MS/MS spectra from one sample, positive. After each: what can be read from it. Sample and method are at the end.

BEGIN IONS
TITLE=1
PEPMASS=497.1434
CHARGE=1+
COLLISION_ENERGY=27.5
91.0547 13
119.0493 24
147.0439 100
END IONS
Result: Best ion formula, uncertain: C26H25O10+.
Peak formulas, by exact mass: m/z 147.0439 C9H7O2+ | m/z 119.0493 C8H7O+ | m/z 91.0547 C7H7+

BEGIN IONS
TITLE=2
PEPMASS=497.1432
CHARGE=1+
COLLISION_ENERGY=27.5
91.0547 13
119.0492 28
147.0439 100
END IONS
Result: Best ion formula, uncertain: C26H25O10+.
Peak formulas, by exact mass: m/z 147.0439 C9H7O2+ | m/z 119.0492 C8H7O+ | m/z 91.0547 C7H7+

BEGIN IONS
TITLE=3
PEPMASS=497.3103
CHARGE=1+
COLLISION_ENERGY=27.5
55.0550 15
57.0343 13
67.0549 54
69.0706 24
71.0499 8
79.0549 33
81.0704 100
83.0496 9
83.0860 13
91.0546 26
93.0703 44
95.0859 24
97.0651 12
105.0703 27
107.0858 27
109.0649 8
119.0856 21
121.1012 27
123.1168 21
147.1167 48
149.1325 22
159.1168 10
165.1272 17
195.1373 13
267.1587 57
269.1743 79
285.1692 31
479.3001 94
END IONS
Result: Ion formula C27H45O8+; adduct and structure open.
Peak formulas, by exact mass: m/z 479.3001 C27H43O7+ (loss of H2O) | m/z 285.1692 C15H25O5+ | m/z 269.1743 C15H25O4+ | m/z 267.1587 C15H23O4+ | m/z 195.1373 C12H19O2+ | m/z 165.1272 C11H17O+ | m/z 159.1168 C12H15+ | m/z 149.1325 C11H17+ | m/z 147.1167 C11H15+ | m/z 123.1168 C9H15+ | m/z 121.1012 C9H13+ | m/z 119.0856 C9H11+ | m/z 109.0649 C7H9O+ | m/z 107.0858 C8H11+ | m/z 105.0703 C8H9+ | m/z 97.0651 C6H9O+ | m/z 95.0859 C7H11+ | m/z 93.0703 C7H9+ | m/z 91.0546 C7H7+ | m/z 83.0860 C6H11+ | m/z 83.0496 C5H7O+ | m/z 81.0704 C6H9+ | m/z 79.0549 C6H7+ | m/z 71.0499 C4H7O+ | m/z 69.0706 C5H9+ | m/z 67.0549 C5H7+ | m/z 57.0343 C3H5O+ | m/z 55.0550 C4H7+

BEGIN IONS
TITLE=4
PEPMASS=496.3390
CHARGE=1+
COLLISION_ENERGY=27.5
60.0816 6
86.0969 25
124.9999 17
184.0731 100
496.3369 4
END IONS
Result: lysophosphatidylcholine; LPC 16:0; C24H50NO7P; [M+H]+. Branching and the place of the chain on the backbone are not determined.
Peak formulas, by exact mass: m/z 496.3369 precursor | m/z 184.0731 C5H15NO4P+ | m/z 124.9999 C2H6O4P+ | m/z 86.0969 C5H12N+ | m/z 60.0816 C3H10N+

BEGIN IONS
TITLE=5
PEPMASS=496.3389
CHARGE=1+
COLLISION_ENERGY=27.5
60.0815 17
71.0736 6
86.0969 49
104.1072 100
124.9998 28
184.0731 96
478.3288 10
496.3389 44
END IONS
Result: Level 3: LPC 16:0 | C24H50NO7P | [M+H]+.
Peak formulas, by exact mass: m/z 496.3389 precursor | m/z 478.3288 C24H49NO6P+ (loss of H2O) | m/z 184.0731 C5H15NO4P+ | m/z 124.9998 C2H6O4P+ | m/z 104.1072 C5H14NO+ | m/z 86.0969 C5H12N+ | m/z 60.0815 C3H10N+

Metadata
Organism listed for the study: Quercus aliena var. acutiserrata
Acquired on: Q Exactive
Project: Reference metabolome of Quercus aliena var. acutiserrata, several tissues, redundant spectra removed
